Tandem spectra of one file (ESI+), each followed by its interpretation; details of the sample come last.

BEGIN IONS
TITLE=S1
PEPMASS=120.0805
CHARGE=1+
60.9736 8
60.9865 26
77.0392 58 C6H5+ (loss of C2H5N)
78.9499 4
81.9363 83
91.0536 36 C7H7+ (loss of CH3N)
92.0555 9
93.0683 17
103.0543 100 C8H7+ (loss of NH3)
106.0654 17 C7H8N+ (loss of CH2)
120.0821 62
END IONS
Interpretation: The ion is C8H10N+. May be an in-source fragment. Confidence 1.00. Eluted at 3.5 min.

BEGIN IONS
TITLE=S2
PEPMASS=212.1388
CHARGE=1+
71.0593 100 C3H7N2+ (loss of C7H11NO2)
71.0956 5
87.0925 23 C4H11N2+ (loss of C6H7NO2)
98.0599 68 C5H8NO+ (loss of C5H10N2O)
142.0854 17 C7H12NO2+ (loss of C3H6N2)
169.0965 17 C8H13N2O2+ (loss of C2H5N)
212.1372 41 C10H18N3O2+ precursor
END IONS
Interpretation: The ion is C10H18N3O2+. Confidence 1.00. Eluted at 1.3 min.

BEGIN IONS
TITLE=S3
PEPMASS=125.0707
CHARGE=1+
65.0388 50 C5H5+ (loss of CH4N2O)
65.0584 10
66.0343 94 C4H4N+ (loss of C2H5NO)
80.0495 100 C5H6N+ (loss of CH3NO)
80.0787 5
82.0655 58 C5H8N+ (loss of HNCO)
82.8919 8
84.9599 74
84.9957 7
108.1256 12
109.0474 40
END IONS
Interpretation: C6H9N2O+; most likely C6H8N2O as [M+H]+. No structure assigned. Confidence 0.93. Eluted at 1.9 min.
Chance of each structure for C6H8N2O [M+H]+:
  2,4-diaminophenol, Nc1ccc(O)c(N)c1, p=38%
  4,6-dimethyl-1H-pyrimidin-2-one, Cc1cc(C)[nH]c(=O)n1, p=4%
  other, p=58%

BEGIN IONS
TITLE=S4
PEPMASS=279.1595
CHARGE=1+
84.9589 5
147.0121 4
149.0233 100 C8H5O3+ (loss of C8H18O)
150.0248 9
END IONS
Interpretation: C16H23O4+; most likely C16H22O4 as [M+H]+. No structure assigned. Class: Benzene and substituted derivatives. Confidence 0.91. Eluted at 19.3 min.
Chance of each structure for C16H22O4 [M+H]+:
  Octyl hydrogen phthalate, CCCCCCCCOC(=O)c1ccccc1C(=O)O, p=30%
  Dibutyl phthalate, CCCCOC(=O)c1ccccc1C(=O)OCCCC, p=9%
  Diisobutyl phthalate, CC(C)COC(=O)c1ccccc1C(=O)OCC(C)C, p=8%
  Butyl isobutyl phthalate, CCCCOC(=O)c1ccccc1C(=O)OCC(C)C, p=3%
  other, p=50%

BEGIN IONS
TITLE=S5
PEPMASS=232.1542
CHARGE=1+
60.0431 17
74.9304 12
84.0814 13 C5H10N+ (loss of C6H12O4)
84.9593 11
85.0287 100 C4H5O2+ (loss of C7H17NO2)
90.0636 15
113.9640 14
141.9901 8
156.8878 13
173.9039 11
214.9741 8
END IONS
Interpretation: The ion is C11H22NO4+. Confidence 1.00. Eluted at 4.6 min.

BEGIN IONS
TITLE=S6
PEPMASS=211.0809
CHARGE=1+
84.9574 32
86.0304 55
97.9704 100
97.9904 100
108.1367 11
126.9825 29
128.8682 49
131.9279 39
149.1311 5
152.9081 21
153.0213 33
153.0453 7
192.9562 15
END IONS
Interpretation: No annotation. Eluted at 7.3 min.

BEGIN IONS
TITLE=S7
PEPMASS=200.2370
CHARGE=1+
60.0806 61 C3H10N+ (loss of C10H20)
61.0833 4
62.0598 5
71.0857 8 C5H11+ (loss of C8H19N)
85.0997 3
200.2369 100 C13H30N+ precursor
END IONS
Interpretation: C13H30N+; most likely C13H30N as [M]+. No structure assigned. Confidence 0.97. Eluted at 15.1 min.
Chance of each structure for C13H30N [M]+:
  decyltrimethylammonium ion, CCCCCCCCCC[N+](C)(C)C, p=46%
  other, p=54%

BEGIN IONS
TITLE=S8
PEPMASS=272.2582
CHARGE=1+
60.0444 4 C2H6NO+
71.0850 18 C5H11+
74.0598 6 C3H8NO+ (loss of C13H26O)
85.1017 10 C6H13+ (loss of C10H21NO2)
102.0541 6 C4H8NO2+ (loss of C12H26)
104.0711 82 C4H10NO2+ (loss of C12H24)
105.0746 4
272.2583 100 C16H34NO2+ precursor
END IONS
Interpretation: The ion is C16H34NO2+. Confidence 1.00. Eluted at 17.6 min.
Chance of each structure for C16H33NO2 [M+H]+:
  2-(Dodecyldimethylammonio)acetate, CCCCCCCCCCCC[N+](C)(C)CC(=O)[O-], p=30%
  other, p=70%

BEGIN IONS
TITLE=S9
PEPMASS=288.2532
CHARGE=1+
88.0748 42 C4H10NO+
90.9758 52
106.0862 100 C4H12NO2+ (loss of C12H22O)
120.1064 9
130.9041 8
139.1116 12 C9H15O+ (loss of C7H19NO2)
151.9916 11
169.1001 9
227.2001 13 C14H27O2+ (loss of C2H7NO)
234.0696 12
242.2458 19
END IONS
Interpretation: Lauryl diethanolamide, CCCCCCCCCCCC(=O)N(CCO)CCO or a close isomer (C16H33NO3, [M+H]+). Class: Fatty Acyls. Confidence 0.90. Eluted at 18.6 min.
Chance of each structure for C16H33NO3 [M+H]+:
  Lauryl diethanolamide, CCCCCCCCCCCC(=O)N(CCO)CCO, p=90%
  other, p=10%

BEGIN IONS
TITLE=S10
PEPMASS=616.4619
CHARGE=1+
71.0855 39 C5H11+
73.0639 16 C4H9O+
83.0887 21
87.0436 26 C4H7O2+
89.0599 100 C4H9O2+
133.0848 74 C6H13O3+
141.1638 31 C10H21+
177.1116 37 C8H17O4+
221.1401 28 C13H19NO2+•
229.2146 27 C14H29O2+
273.2402 19
459.2837 25
599.4329 31 C30H63O11+ (loss of NH3)
616.4598 44 C30H66NO11+ precursor
END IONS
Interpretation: The ion is C30H66NO11+. Class: Organooxygen compounds. Confidence 0.99. Eluted at 19.7 min.

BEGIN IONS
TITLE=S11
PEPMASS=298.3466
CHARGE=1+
74.0970 100 C4H12N+
75.1006 23
84.0810 6
99.1155 14
104.0717 45
111.0434 4
151.0949 8
161.0581 6
255.2065 8
298.3457 76 C20H44N+ precursor
END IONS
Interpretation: The ion is C20H44N+. Confidence 0.98. Eluted at 18.9 min.

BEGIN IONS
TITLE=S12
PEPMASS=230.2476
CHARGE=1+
62.0592 100 C2H8NO+ (loss of C12H24)
72.9439 4
85.1001 13
97.0631 11
112.0732 15
135.0093 6
230.2490 43 C14H32NO+ precursor
END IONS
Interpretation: C14H32NO+; most likely C14H31NO as [M+H]+. No structure assigned. Confidence 0.95. Eluted at 17.2 min.

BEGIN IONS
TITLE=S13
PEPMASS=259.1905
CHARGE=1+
83.0489 19 C5H7O+ (loss of C9H20O3)
84.9599 5
101.0596 100 C5H9O2+ (loss of C9H18O2)
102.0642 5
111.0443 66 C6H7O2+ (loss of C8H20O2)
112.0451 7
129.0547 37 C6H9O3+ (loss of C8H18O)
END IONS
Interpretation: C14H27O4+; most likely C14H26O4 as [M+H]+. No structure assigned. Confidence 1.00. Eluted at 19.3 min.
Chance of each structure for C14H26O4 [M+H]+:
  Diisobutyl adipate, CC(C)COC(=O)CCCCC(=O)OCC(C)C, p=25%
  dibutyladipate, CCCCOC(=O)CCCCC(=O)OCCCC, p=14%
  other, p=61%

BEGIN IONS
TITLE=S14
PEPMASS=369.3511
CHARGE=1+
60.0821 55
67.0537 56 C5H7+
93.0686 50
95.0851 72 C7H11+
105.0676 58
107.0867 65
109.1015 100 C8H13+
119.0861 51 C9H11+
133.1010 72 C10H13+
135.1170 91 C10H15+
147.1171 84 C11H15+
161.1318 87 C12H17+
175.1467 54
339.2540 56
END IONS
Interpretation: The ion is C27H45+. Confidence 0.99. Eluted at 20.8 min.

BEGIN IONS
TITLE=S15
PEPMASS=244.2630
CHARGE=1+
62.0597 75 C2H8NO+ (loss of C13H26)
71.0489 18 C4H7O+ (loss of C11H27N)
71.0850 96 C5H11+ (loss of C10H23NO)
85.0278 23
85.1009 100 C6H13+ (loss of C9H21NO)
97.1014 24 C7H13+ (loss of C8H21NO)
108.0404 9
129.9943 20
133.0637 12
212.1353 4
232.8531 31
232.8831 6
END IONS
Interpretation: C15H34NO+; most likely C15H33NO as [M+H]+. No structure assigned. Confidence 0.94. Eluted at 16.9 min.
Chance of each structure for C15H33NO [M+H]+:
  2-(tridecan-2-ylamino)ethanol, CCCCCCCCCCCC(C)NCCO, p=20%
  1-(tridecan-2-ylamino)ethanol, CCCCCCCCCCCC(C)NC(C)O, p=7%
  other, p=73%

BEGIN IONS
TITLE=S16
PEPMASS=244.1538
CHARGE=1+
60.0809 6 C3H10N+ (loss of C9H12O4)
83.0485 20 C5H7O+ (loss of C7H15NO3)
85.0291 100 C4H5O2+ (loss of C8H17NO2)
87.0566 15
101.0606 6
144.1010 10 C7H14NO2+ (loss of C5H8O2)
161.9165 5
185.0792 12
196.9628 6
END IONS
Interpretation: Lipid CAR 5:1 (C12H22NO4, [M]+), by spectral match. The chain is known only by its carbons and double bonds. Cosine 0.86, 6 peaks. Eluted at 8.4 min.

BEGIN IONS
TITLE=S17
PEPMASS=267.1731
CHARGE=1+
80.9730 17 H2O3P+ (loss of C12H26O)
98.9841 100 H4O4P+ (loss of C12H24)
111.1152 4
END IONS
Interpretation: C12H28O4P+; most likely C12H27O4P as [M+H]+. No structure assigned. Confidence 0.94. Eluted at 19.1 min.
Chance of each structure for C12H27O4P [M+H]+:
  Tributyl phosphate, CCCCOP(=O)(OCCCC)OCCCC, p=30%
  Triisobutyl phosphate, CC(C)COP(=O)(OCC(C)C)OCC(C)C, p=11%
  other, p=59%

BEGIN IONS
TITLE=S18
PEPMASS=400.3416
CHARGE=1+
85.0282 24 C4H5O2+
283.2630 100 C18H35O2+ (loss of C5H11NO2)
284.2675 6
400.3444 8 C23H46NO4+ precursor
END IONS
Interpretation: The ion is C23H46NO4+. Confidence 1.00. Eluted at 19.0 min.

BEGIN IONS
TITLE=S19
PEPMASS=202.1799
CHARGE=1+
60.0437 8 C2H6NO+ (loss of C9H18O)
62.0594 6 C2H8NO+ (loss of C9H16O)
79.0522 6
84.0803 8 C5H10N+ (loss of C6H14O2)
85.0657 6 C5H9O+ (loss of C6H15NO)
86.0972 30 C5H12N+ (loss of C6H12O2)
87.0004 10
100.1115 100 C6H14N+ (loss of C5H10O2)
102.0899 26
102.1178 6
142.1593 73 C9H20N+ (loss of C2H4O2)
202.1796 14 C11H24NO2+ precursor
END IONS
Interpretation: C11H24NO2+; most likely C11H23NO2 as [M+H]+. No structure assigned. Confidence 0.93. Eluted at 9.9 min.

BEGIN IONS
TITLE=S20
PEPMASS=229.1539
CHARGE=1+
60.0813 6 C3H10N+ (loss of C8H11NO3)
70.0646 56 C4H8N+ (loss of C7H13NO3)
100.0760 100 C5H10NO+ (loss of C6H11NO2)
101.0761 11
114.0540 10 C5H8NO2+ (loss of C6H13NO)
142.0858 9 C7H12NO2+ (loss of C4H9NO)
143.1733 5
211.1032 4
229.1541 53 C11H21N2O3+ precursor
END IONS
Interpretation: The ion is C11H21N2O3+. Confidence 0.97. Eluted at 1.5 min.
Chance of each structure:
  Tmap, CC(C(=O)N1CCCC1C(=O)[O-])[N+](C)(C)C as [M]+, p=23%
  C[N+](C)(C)CCC(=O)N1CCCC1C(=O)O as [M]+ (in silico), p=3%
  other, p=74%

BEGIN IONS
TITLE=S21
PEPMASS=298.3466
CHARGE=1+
71.0862 2 C5H11+
72.0793 2
72.0883 1
74.0964 14 C4H12N+
75.0999 1
85.1011 1 C6H13+
171.0041 1
245.0785 1
298.3464 100 C20H44N+ precursor
END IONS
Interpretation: The ion is C20H44N+. Class: Organonitrogen compounds. Confidence 1.00. Eluted at 19.4 min.

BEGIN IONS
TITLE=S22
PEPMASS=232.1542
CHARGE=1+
84.9656 5
85.0281 100 C4H5O2+ (loss of C7H17NO2)
101.9930 6
111.0445 5 C6H7O2+ (loss of C5H15NO2)
116.0709 10 C5H10NO2+ (loss of C6H12O2)
144.1019 7 C7H14NO2+ (loss of C4H8O2)
149.9042 11
152.9006 9
152.9165 6
173.9358 13
176.9265 10
180.9172 5
232.1518 13 C11H22NO4+ precursor
END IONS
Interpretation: The ion is C11H22NO4+. Confidence 0.95. Eluted at 5.1 min.

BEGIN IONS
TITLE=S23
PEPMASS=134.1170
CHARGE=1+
66.0340 32
86.0964 100 C5H12N+ (loss of CH4O2)
87.0987 33
87.1221 5
END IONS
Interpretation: C6H16NO2+; most likely C6H15NO2 as [M+H]+. No structure assigned. Confidence 0.90. Eluted at 1.5 min.

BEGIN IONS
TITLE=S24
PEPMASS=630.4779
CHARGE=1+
71.0851 27 C5H11+
85.1013 38 C6H13+
89.0595 100 C4H9O2+
97.1012 12 C7H13+
99.1168 15 C7H15+
117.0901 16 C6H13O2+
133.0857 99 C6H13O3+
177.1106 36
221.1378 21 C10H21O5+
287.2574 23 C17H35O3+
459.2804 13
613.4507 63 C31H65O11+ (loss of NH3)
614.4541 19
630.4788 83 C31H68NO11+ precursor
END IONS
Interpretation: Level 3: related to the [M+NH4]+ ion of Polidocanol, CCCCCCCCCCCCOCCOCCOCCOCCOCCOCCOCCOCCOCCO, with +CH2O (+30.0106 Da). (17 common, 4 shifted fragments) Likely C31H64O11, observed as [M+NH4]+. The formula is firmer than the structure. Eluted at 20.1 min.

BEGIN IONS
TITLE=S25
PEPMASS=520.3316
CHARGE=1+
69.0313 7
87.0431 21 C4H7O2+
89.0602 100 C4H9O2+ from *CCOCCO
91.0745 6 C4H11O2+ from *CCOCCO
98.0584 7
102.0894 9
133.0856 64 C6H13O3+ from *CCOCCOCCO
177.1102 36
202.1055 6
221.1371 13 C10H21O5+ from *CCOCCOCCOCCOCCO
263.1596 8
503.3041 26 C22H47O12+ (loss of NH3)
504.3106 6
520.3325 12 C22H50NO12+ precursor
END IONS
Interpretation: Best structure, with high confidence: undecaethylene glycol, OCCOCCOCCOCCOCCOCCOCCOCCOCCOCCOCCO (C22H46O12, [M+NH4]+). Confidence 0.92. Eluted at 11.4 min.
Chance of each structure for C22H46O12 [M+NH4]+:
  undecaethylene glycol, OCCOCCOCCOCCOCCOCCOCCOCCOCCOCCOCCO, p=92%
  other, p=8%

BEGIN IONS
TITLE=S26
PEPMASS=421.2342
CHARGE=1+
71.0857 6 C5H11+
74.0691 3
82.0496 6
90.9763 11
111.0425 3
146.9819 45 C2H5NaO4P+
160.0944 4
203.0448 12 C6H13NaO4P+
221.0545 24 C6H15NaO5P+
247.0681 4
321.1445 54 C12H27NaO6P+ (loss of C6H12O)
322.1485 5
389.2663 3
421.2325 100 C18H39NaO7P+ precursor
END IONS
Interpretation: C18H39NaO7P+; most likely C18H39O7P as [M+Na]+. No structure assigned. Class: Organic phosphoric acids and derivatives. Confidence 0.96. Eluted at 19.6 min.
Chance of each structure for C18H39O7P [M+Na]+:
  Tri(butoxyethyl)phosphate, CCCCOCCOP(=O)(OCCOCCCC)OCCOCCCC, p=17%
  other, p=83%

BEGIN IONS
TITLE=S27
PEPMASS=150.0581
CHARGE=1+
61.0103 100 C2H5S+ (loss of C3H7NO2)
61.0343 4
74.0250 29
82.9449 9
84.0439 34 C4H6NO+ (loss of CH6OS)
102.0543 44 C4H8NO2+ (loss of CH4S)
105.0562 39
132.0773 29
132.1379 4
134.0587 8
150.0543 27
END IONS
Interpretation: C5H12NO2S+; most likely C5H11NO2S as [M+H]+. No structure assigned. Confidence 0.95. Eluted at 1.6 min.
Chance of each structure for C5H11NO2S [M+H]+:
  Methionine, CSCCC(N)C(=O)O, p=43%
  other, p=57%

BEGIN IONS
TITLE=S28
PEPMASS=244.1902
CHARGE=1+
69.0705 20 C5H9+ (loss of C8H17NO3)
71.0846 20 C5H11+ (loss of C8H15NO3)
81.0693 83 C6H9+ (loss of C7H17NO3)
83.0864 57 C6H11+ (loss of C7H15NO3)
93.0701 31 C7H9+ (loss of C6H17NO3)
95.0852 94 C7H11+ (loss of C6H15NO3)
97.0626 35
100.0776 23
107.0850 100 C8H11+ (loss of C5H15NO3)
114.0900 21
121.1022 51
153.0898 22
163.1464 70
180.1738 71 C12H22N+ (loss of CH2O2 + H2O)
END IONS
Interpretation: The ion is C13H26NO3+. Confidence 0.99. Eluted at 15.6 min.

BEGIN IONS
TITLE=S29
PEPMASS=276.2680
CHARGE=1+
86.0944 17
91.0539 40 C7H7+ (loss of C12H27N)
92.0585 45
119.0594 25
122.0808 23
142.1588 87 C9H20N+ (loss of C10H14)
173.0504 17
184.2054 100 C12H26N+ (loss of C7H8)
185.2090 13
192.8775 17
233.0683 10
233.1159 14
259.0219 8
276.2679 46 C19H34N+ precursor
END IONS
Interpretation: The ion is C19H34N+. Confidence 1.00. Eluted at 14.8 min.

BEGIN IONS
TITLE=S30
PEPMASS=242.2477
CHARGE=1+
62.0602 100 C2H8NO+ (loss of C13H24)
67.0534 29 C5H7+ (loss of C10H25NO)
69.0706 50 C5H9+ (loss of C10H23NO)
71.0854 33 C5H11+ (loss of C10H21NO)
85.1008 56 C6H13+ (loss of C9H19NO)
95.0860 20 C7H11+ (loss of C8H21NO)
100.1118 18 C6H14N+ (loss of C9H18O)
109.1005 19 C8H13+ (loss of C7H19NO)
140.9576 6
144.0993 11
159.0020 7
184.8867 7
197.8920 14
224.2375 37 C15H30N+ (loss of H2O)
END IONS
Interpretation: C15H32NO+; most likely C15H31NO as [M+H]+. No structure assigned. Confidence 0.95. Eluted at 17.1 min.
Chance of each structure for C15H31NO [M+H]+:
  2-(tridec-1-enylamino)ethanol, CCCCCCCCCCCC=CNCCO, p=48%
  octapinol, CCCC(CCC)CC1CCN(CCO)CC1, p=7%
  other, p=45%

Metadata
Organism: Homo sapiens
Acquired on: 6540 Q-TOF LC/MS
Study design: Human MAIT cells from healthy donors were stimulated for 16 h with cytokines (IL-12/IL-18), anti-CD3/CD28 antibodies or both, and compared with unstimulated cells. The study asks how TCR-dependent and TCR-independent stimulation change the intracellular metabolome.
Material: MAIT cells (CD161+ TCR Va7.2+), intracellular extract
Time: 16 h
Treatment: unstimulated control
Project: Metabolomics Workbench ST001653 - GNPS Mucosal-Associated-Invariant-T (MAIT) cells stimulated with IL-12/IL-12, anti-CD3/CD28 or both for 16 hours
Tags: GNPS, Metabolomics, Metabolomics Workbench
